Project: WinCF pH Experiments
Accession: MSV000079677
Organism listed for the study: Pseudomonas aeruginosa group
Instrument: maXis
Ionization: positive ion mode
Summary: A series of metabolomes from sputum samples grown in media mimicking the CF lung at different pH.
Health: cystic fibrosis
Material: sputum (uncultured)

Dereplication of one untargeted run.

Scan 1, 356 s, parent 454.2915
95.1135	0.105
98.9827	0.129
100.0832	0.109
109.1009	0.127 (C8H13+)
110.1060	0.135
123.1149	0.135
129.1057	0.107
136.9222	0.129
140.0661	0.121
145.0666	0.127
146.1123	0.137
155.0140	0.203
169.1956	0.109 (C12H25+)
183.0313	0.107
211.0382	0.107
214.0869	0.131
214.2556	0.149
230.0744	0.119
255.1128	0.123
257.1232	0.113
258.1442	0.113
280.2682	0.139
282.2744	0.109
291.8802	0.127
294.9309	0.105
307.7770	0.119
310.8289	0.121
313.1883	0.129
313.2716	1.000 (C19H37O3+)
314.2757	0.346
315.0555	0.141
383.2935	0.189 (C19H44O5P+)
384.2914	0.129
399.1954	0.115
421.1907	0.111
435.1143	0.163
Result: lysophosphatidylethanolamine; LPE 16:0; C21H44NO7P; [M+H]+.

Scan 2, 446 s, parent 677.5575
88.1005	0.064
95.0904	0.068
123.1172	0.066 (C9H15+)
124.9987	0.081
133.0862	0.206
134.0948	0.056
135.0910	0.074 (C8H11N2+)
184.0725	1.000 (C5H15NO4P+)
184.1008	0.059
185.0754	0.057
186.0779	0.078
195.1246	0.067
219.1217	0.055
264.2643	0.071
268.1243	0.066
269.1237	0.066
270.3111	0.108
271.3261	0.059
311.2582	0.111 (C19H35O3+)
314.3400	0.062 (C20H44NO+)
320.0645	0.061
322.2695	0.053
324.2101	0.057
335.2521	0.057
340.2913	0.066
347.2898	0.064
349.2181	0.057
349.2686	0.063
393.2449	0.054
434.2018	0.059
495.3947	0.067 (C25H56N2O5P+)
537.4953	0.094 (C33H65N2O3+)
537.5292	0.061
581.2328	0.087
638.3280	0.058
662.3547	0.075
Result: sphingomyelin; SM 32:0;O2; C37H77N2O6P; [M+H]+. Only the total of carbons and double bonds is known.

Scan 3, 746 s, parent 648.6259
47.9455	0.053
73.0373	0.053
121.1007	0.073 (C9H13+)
133.8484	0.060
143.0791	0.055
151.0940	0.052
165.1628	0.072 (C12H21+)
180.1117	0.055
219.7928	0.065
239.1376	0.059
252.2640	0.152
253.2705	0.068
264.2661	1.000
264.3111	0.054
265.2676	0.200
270.9788	0.075
282.2767	0.410
282.3123	0.151
283.2823	0.060
284.2909	0.158
310.3452	0.062 (C21H44N+)
343.2171	0.069
350.3835	0.056
378.3772	0.064
391.2798	0.053
428.3845	0.057
443.3110	0.063
466.4997	0.053 (C31H64NO+)
466.5341	0.066 (C32H68N+)
501.3982	0.056
507.4429	0.056
511.5438	0.052 (C34H71O2+)
520.5645	0.059
612.5914	0.056
630.6083	0.100
645.4531	0.057
Result: Fragments are those of a ceramide. Mass fits Cer 18:1;O2/24:1, C42H81NO3, as [M+H]+.

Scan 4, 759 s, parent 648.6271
101.9572	0.041
143.0768	0.041
252.2691	0.105 (C17H34N+)
253.2683	0.067
264.2666	1.000 (C18H34N+)
265.2714	0.240
282.2773	0.220 (C18H36NO+)
282.3132	0.135
283.2781	0.076
284.2931	0.112 (C18H38NO+)
296.3356	0.041
333.3392	0.041
363.2505	0.043
558.4525	0.045
630.6132	0.061
645.5370	0.044
646.5076	0.082
Result: Lipid: Cer 18:1;O2/24:1 (C42H81NO3, [M+H]+).
